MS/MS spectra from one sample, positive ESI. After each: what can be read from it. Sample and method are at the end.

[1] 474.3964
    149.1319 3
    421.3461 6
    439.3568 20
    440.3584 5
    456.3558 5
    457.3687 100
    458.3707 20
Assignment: Ion formula C30H52NO3+; adduct and structure open. Confidence 1.00. Eluted at 9.6 min.
Peak formulas, by exact mass: 421.3461 C30H45O+ loss of 2 H2O + NH3; 439.3568 C30H47O2+ loss of H2O + NH3; 457.3687 C30H49O3+ loss of NH3

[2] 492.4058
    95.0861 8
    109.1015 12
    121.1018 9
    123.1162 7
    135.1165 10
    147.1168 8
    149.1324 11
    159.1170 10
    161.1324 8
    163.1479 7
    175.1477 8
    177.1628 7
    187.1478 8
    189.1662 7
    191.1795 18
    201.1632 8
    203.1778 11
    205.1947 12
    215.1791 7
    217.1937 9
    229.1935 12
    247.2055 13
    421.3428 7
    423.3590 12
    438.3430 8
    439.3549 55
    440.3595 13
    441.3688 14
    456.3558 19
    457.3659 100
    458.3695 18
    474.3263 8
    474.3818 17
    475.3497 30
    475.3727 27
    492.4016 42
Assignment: Ion C30H54NO4+, likely [M+NH4]+ of C30H50O4; structure open. Confidence 0.94. Eluted at 9.7 min.
Peak formulas, by exact mass: 95.0861 C7H11+; 109.1015 C8H13+; 147.1168 C11H15+; 159.1170 C12H15+; 177.1628 C13H21+; 187.1478 C14H19+; 201.1632 C15H21+; 205.1947 C15H25+; 215.1791 C16H23+; 247.2055 C17H27O+; 439.3549 C30H47O2+ loss of 2 H2O + NH3; 457.3659 C30H49O3+ loss of H2O + NH3; 492.4016 C30H54NO4+ (precursor)

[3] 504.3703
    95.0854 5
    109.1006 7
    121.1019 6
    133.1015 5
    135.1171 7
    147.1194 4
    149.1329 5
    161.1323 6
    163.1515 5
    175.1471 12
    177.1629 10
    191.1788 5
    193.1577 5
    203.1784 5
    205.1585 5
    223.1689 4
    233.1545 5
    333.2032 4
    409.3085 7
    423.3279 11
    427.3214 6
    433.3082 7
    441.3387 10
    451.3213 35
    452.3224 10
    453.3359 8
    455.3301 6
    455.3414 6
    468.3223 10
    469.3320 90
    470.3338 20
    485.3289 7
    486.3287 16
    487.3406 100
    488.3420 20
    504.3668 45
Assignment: Ion formula C30H50NO5+; adduct and structure open. Confidence 0.99. Eluted at 9.7 min.
Peak formulas, by exact mass: 95.0854 C7H11+; 109.1006 C8H13+; 177.1629 C13H21+; 193.1577 C13H21O+; 205.1585 C14H21O+; 223.1689 C14H23O2+; 233.1545 C15H21O2+; 409.3085 C28H41O2+ loss of C2H9NO3; 423.3279 C29H43O2+ loss of CH7NO3; 427.3214 C28H43O3+ loss of C2H7NO2; 433.3082 C30H41O2+ loss of H9NO3; 441.3387 C29H45O3+ loss of CH5NO2; 451.3213 C30H43O3+ loss of 2 H2O + NH3; 469.3320 C30H45O4+ loss of H2O + NH3; 487.3406 C30H47O5+ loss of NH3; 504.3668 C30H50NO5+ (precursor)

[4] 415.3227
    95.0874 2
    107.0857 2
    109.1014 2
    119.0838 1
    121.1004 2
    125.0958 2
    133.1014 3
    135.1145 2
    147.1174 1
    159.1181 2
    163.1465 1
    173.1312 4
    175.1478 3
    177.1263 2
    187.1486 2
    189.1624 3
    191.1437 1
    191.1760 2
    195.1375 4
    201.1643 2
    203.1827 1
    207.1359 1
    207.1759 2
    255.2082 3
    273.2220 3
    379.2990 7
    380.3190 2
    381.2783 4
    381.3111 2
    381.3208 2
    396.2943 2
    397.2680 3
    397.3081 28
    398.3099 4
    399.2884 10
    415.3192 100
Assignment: Ion formula C27H43O3+; adduct and structure open. Confidence 1.00. Eluted at 9.7 min.
Peak formulas, by exact mass: 107.0857 C8H11+; 109.1014 C8H13+; 125.0958 C8H13O+; 147.1174 C11H15+; 177.1263 C12H17O+; 187.1486 C14H19+; 191.1437 C13H19O+; 195.1375 C12H19O2+; 201.1643 C15H21+; 273.2220 C19H29O+; 379.2990 C27H39O+ loss of 2 H2O; 381.2783 C26H37O2+ loss of CH6O; 397.3081 C27H41O2+ loss of H2O; 399.2884 C26H39O3+ loss of CH4; 415.3192 C27H43O3+ (precursor)

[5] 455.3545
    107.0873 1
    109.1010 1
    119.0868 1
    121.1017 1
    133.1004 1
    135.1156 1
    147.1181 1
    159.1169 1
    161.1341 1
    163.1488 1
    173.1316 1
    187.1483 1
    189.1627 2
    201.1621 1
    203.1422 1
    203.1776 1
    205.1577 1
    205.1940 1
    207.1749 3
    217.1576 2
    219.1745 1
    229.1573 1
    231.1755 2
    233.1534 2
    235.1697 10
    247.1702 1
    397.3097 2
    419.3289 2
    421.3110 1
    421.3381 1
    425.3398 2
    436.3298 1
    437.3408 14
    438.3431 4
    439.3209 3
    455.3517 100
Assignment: Ion formula C30H47O3+; adduct and structure open. Confidence 1.00. Eluted at 9.7 min.
Peak formulas, by exact mass: 109.1010 C8H13+; 159.1169 C12H15+; 173.1316 C13H17+; 187.1483 C14H19+; 203.1422 C14H19O+; 205.1577 C14H21O+; 205.1940 C15H25+; 207.1749 C14H23O+; 217.1576 C15H21O+; 219.1745 C15H23O+; 229.1573 C16H21O+; 231.1755 C16H23O+; 233.1534 C15H21O2+; 235.1697 C15H23O2+; 247.1702 C16H23O2+; 397.3097 C27H41O2+ loss of C3H6O; 419.3289 C30H43O+ loss of 2 H2O; 421.3110 C29H41O2+ loss of CH6O; 425.3398 C29H45O2+ loss of CH2O; 437.3408 C30H45O2+ loss of H2O; 439.3209 C29H43O3+ loss of CH4; 455.3517 C30H47O3+ (precursor)

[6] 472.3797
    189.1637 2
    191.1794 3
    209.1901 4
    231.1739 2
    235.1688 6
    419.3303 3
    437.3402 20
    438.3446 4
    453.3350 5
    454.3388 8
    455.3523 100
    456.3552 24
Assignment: Ion C30H50NO3+, likely [M+NH4]+ of C30H46O3; structure open. Confidence 0.97. Eluted at 9.7 min.
Peak formulas, by exact mass: 235.1688 C15H23O2+; 437.3402 C30H45O2+ loss of H2O + NH3; 455.3523 C30H47O3+ loss of NH3

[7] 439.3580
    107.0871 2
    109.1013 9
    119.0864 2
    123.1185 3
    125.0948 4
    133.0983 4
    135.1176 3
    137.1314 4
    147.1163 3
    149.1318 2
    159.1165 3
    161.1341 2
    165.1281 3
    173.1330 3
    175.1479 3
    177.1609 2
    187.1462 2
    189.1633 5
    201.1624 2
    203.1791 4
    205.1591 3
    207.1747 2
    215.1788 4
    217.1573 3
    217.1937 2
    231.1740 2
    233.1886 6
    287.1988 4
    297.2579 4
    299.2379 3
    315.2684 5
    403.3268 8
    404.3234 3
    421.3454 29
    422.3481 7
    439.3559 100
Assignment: Ion formula C30H47O2+; adduct and structure open. Confidence 1.00. Eluted at 9.7 min.
Peak formulas, by exact mass: 109.1013 C8H13+; 119.0864 C9H11+; 147.1163 C11H15+; 159.1165 C12H15+; 165.1281 C11H17O+; 173.1330 C13H17+; 205.1591 C14H21O+; 207.1747 C14H23O+; 215.1788 C16H23+; 231.1740 C16H23O+; 233.1886 C16H25O+; 287.1988 C19H27O2+; 297.2579 C22H33+; 299.2379 C21H31O+; 315.2684 C22H35O+; 421.3454 C30H45O+ loss of H2O; 439.3559 C30H47O2+ (precursor)

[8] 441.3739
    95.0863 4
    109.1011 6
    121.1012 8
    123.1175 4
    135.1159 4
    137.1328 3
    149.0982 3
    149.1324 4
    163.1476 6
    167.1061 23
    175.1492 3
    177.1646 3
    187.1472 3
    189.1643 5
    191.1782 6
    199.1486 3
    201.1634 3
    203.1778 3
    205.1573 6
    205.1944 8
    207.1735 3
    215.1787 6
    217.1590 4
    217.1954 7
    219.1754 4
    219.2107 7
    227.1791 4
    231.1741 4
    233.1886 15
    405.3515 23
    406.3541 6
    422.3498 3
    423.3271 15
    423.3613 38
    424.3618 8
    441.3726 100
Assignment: Ion formula C30H49O2+; adduct and structure open. Likely class: Prenol lipids. Confidence 1.00. Eluted at 9.7 min.
Peak formulas, by exact mass: 95.0863 C7H11+; 109.1011 C8H13+; 137.1328 C10H17+; 167.1061 C10H15O2+; 177.1646 C13H21+; 187.1472 C14H19+; 199.1486 C15H19+; 201.1634 C15H21+; 205.1944 C15H25+; 207.1735 C14H23O+; 215.1787 C16H23+; 217.1590 C15H21O+; 217.1954 C16H25+; 219.1754 C15H23O+; 219.2107 C16H27+; 227.1791 C17H23+; 231.1741 C16H23O+; 233.1886 C16H25O+; 405.3515 C30H45+ loss of 2 H2O; 423.3613 C30H47O+ loss of H2O; 441.3726 C30H49O2+ (precursor)

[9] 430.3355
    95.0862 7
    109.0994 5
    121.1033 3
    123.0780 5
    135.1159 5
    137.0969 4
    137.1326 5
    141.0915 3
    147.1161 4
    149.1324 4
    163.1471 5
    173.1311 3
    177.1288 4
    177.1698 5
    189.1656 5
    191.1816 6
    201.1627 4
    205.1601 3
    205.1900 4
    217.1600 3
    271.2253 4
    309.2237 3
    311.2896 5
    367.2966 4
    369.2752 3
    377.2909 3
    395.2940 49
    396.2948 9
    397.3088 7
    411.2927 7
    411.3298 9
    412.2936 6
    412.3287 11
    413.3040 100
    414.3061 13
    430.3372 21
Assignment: Ion C27H44NO3+, likely [M+NH4]+ of C27H40O3; structure open. Confidence 0.94. Eluted at 9.7 min.
Peak formulas, by exact mass: 95.0862 C7H11+; 137.0969 C9H13O+; 137.1326 C10H17+; 395.2940 C27H39O2+ loss of H2O + NH3; 413.3040 C27H41O3+ loss of NH3

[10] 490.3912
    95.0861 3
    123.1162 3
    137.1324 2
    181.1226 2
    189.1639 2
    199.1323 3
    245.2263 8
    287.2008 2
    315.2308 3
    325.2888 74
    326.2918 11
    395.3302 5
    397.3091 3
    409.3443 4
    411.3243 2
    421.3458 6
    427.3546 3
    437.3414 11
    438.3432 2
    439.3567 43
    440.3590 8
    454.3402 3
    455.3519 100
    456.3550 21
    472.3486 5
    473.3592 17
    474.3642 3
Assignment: Ion C30H52NO4+, likely [M+NH4]+ of C30H48O4; structure open. Confidence 0.97. Eluted at 9.8 min.
Peak formulas, by exact mass: 245.2263 C18H29+; 325.2888 C24H37+; 395.3302 C28H43O+ loss of C2H9NO3; 437.3414 C30H45O2+ loss of 2 H2O + NH3; 455.3519 C30H47O3+ loss of H2O + NH3

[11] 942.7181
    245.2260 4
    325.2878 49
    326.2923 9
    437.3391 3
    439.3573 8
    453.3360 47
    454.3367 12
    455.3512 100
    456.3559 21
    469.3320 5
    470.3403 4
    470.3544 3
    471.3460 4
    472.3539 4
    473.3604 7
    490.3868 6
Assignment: No annotation. Eluted at 9.8 min.

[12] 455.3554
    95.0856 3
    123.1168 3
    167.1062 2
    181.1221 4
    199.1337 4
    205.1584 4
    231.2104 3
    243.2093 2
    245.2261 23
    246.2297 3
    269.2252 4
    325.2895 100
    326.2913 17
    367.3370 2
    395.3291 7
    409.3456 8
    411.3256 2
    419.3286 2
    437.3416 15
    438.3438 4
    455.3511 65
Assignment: Ion formula C30H47O3+; adduct and structure open. Confidence 1.00. Eluted at 9.8 min.
Peak formulas, by exact mass: 199.1337 C11H19O3+; 245.2261 C18H29+; 325.2895 C24H37+; 395.3291 C28H43O+ loss of C2H4O2; 409.3456 C29H45O+ loss of CH2O2; 437.3416 C30H45O2+ loss of H2O; 455.3511 C30H47O3+ (precursor)

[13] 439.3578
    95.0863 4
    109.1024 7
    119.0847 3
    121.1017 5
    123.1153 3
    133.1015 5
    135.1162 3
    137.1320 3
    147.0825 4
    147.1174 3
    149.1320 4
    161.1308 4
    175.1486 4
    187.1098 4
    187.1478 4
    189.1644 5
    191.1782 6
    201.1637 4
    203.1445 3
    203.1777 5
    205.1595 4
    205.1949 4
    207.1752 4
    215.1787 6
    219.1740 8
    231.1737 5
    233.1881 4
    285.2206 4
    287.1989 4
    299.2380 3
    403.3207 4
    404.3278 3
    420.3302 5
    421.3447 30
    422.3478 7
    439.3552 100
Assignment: Ion formula C30H47O2+; adduct and structure open. Likely class: Prenol lipids. Confidence 0.99. Eluted at 9.8 min.
Peak formulas, by exact mass: 95.0863 C7H11+; 119.0847 C9H11+; 137.1320 C10H17+; 147.1174 C11H15+; 187.1478 C14H19+; 201.1637 C15H21+; 205.1595 C14H21O+; 205.1949 C15H25+; 207.1752 C14H23O+; 215.1787 C16H23+; 219.1740 C15H23O+; 231.1737 C16H23O+; 285.2206 C20H29O+; 287.1989 C19H27O2+; 299.2380 C21H31O+; 421.3447 C30H45O+ loss of H2O; 439.3552 C30H47O2+ (precursor)

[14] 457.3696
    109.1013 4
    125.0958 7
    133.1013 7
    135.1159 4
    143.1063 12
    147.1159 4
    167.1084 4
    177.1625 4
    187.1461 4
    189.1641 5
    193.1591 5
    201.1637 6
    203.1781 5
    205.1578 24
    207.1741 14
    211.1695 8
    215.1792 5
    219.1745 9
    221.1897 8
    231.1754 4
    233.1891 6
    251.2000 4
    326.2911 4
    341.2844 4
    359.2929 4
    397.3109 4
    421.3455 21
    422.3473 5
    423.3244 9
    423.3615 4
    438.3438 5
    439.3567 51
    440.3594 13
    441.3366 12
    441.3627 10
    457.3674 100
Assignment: Ion formula C30H49O3+; adduct and structure open. Confidence 1.00. Eluted at 9.8 min.
Peak formulas, by exact mass: 109.1013 C8H13+; 125.0958 C8H13O+; 143.1063 C8H15O2+; 147.1159 C11H15+; 193.1591 C13H21O+; 201.1637 C15H21+; 205.1578 C14H21O+; 207.1741 C14H23O+; 211.1695 C13H23O2+; 215.1792 C16H23+; 219.1745 C15H23O+; 221.1897 C15H25O+; 231.1754 C16H23O+; 233.1891 C16H25O+; 251.2000 C16H27O2+; 341.2844 C24H37O+; 359.2929 C24H39O2+ loss of C6H10O; 397.3109 C27H41O2+ loss of C3H8O; 421.3455 C30H45O+ loss of 2 H2O; 423.3244 C29H43O2+ loss of CH6O; 439.3567 C30H47O2+ loss of H2O; 441.3366 C29H45O3+ loss of CH4; 457.3674 C30H49O3+ (precursor)

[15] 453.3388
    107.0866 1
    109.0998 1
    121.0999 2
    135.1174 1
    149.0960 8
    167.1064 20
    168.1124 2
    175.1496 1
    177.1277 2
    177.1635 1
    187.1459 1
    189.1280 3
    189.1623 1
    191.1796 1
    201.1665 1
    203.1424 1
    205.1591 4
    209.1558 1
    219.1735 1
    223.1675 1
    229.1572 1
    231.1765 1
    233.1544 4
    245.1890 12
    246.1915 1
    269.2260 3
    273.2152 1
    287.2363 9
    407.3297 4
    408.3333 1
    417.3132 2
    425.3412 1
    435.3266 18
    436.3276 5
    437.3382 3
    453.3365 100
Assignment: Ion formula C30H45O3+; adduct and structure open. Confidence 1.00. Eluted at 9.8 min.
Peak formulas, by exact mass: 149.0960 C10H13O+; 167.1064 C10H15O2+; 177.1277 C12H17O+; 177.1635 C13H21+; 189.1280 C13H17O+; 203.1424 C14H19O+; 205.1591 C14H21O+; 219.1735 C15H23O+; 233.1544 C15H21O2+; 245.1890 C17H25O+; 269.2260 C20H29+; 287.2363 C20H31O+; 407.3297 C29H43O+ loss of CH2O2; 417.3132 C30H41O+ loss of 2 H2O; 425.3412 C29H45O2+ loss of CO; 435.3266 C30H43O2+ loss of H2O; 453.3365 C30H45O3+ (precursor)

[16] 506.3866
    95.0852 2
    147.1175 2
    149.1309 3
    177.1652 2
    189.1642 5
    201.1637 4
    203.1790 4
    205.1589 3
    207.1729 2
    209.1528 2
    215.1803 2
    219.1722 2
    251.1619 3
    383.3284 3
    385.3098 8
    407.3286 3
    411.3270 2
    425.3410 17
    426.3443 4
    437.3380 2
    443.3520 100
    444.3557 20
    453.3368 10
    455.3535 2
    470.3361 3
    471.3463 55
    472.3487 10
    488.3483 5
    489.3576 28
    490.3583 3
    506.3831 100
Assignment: Ion formula C30H52NO5+; adduct and structure open. Confidence 1.00. Eluted at 9.8 min.
Peak formulas, by exact mass: 201.1637 C15H21+; 385.3098 C26H41O2+; 425.3410 C29H45O2+ loss of CH7NO3; 443.3520 C29H47O3+ loss of CH5NO2; 453.3368 C30H45O3+ loss of 2 H2O + NH3; 471.3463 C30H47O4+ loss of H2O + NH3; 489.3576 C30H49O5+ loss of NH3; 506.3831 C30H52NO5+ (precursor)

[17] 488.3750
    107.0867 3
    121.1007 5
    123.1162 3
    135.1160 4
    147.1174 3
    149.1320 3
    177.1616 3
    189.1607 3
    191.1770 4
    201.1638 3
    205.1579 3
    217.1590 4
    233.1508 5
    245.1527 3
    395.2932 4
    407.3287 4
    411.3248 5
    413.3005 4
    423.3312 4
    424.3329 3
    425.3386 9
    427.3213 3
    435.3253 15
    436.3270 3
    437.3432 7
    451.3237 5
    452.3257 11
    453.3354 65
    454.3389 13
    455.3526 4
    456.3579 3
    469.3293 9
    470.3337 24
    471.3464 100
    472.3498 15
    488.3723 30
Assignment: Ion C30H50NO4+, likely [M+NH4]+ of C30H46O4; structure open. Confidence 0.97. Eluted at 9.9 min.
Peak formulas, by exact mass: 407.3287 C29H43O+ loss of CH7NO3; 411.3248 C28H43O2+ loss of C2H7NO2; 435.3253 C30H43O2+ loss of 2 H2O + NH3; 452.3257 C30H44O3+•; 453.3354 C30H45O3+ loss of H2O + NH3; 471.3464 C30H47O4+ loss of NH3; 488.3723 C30H50NO4+ (precursor)

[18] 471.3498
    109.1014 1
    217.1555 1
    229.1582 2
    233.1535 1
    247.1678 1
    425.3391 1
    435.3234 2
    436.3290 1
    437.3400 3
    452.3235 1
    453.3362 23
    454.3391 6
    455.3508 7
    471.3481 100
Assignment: Ion formula C30H47O4+; adduct and structure open. Confidence 0.96. Eluted at 9.9 min.
Peak formulas, by exact mass: 229.1582 C16H21O+; 233.1535 C15H21O2+; 425.3391 C29H45O2+ loss of CH2O2; 435.3234 C30H43O2+ loss of 2 H2O; 453.3362 C30H45O3+ loss of H2O; 471.3481 C30H47O4+ (precursor)

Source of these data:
Source given for the study: eudicotyledons
Mass spectrometer: Maxis II q-TOF
Preparation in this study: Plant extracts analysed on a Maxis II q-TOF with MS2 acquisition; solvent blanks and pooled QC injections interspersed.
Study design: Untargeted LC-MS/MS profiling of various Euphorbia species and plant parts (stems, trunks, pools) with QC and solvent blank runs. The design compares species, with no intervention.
Study: Various plant parts
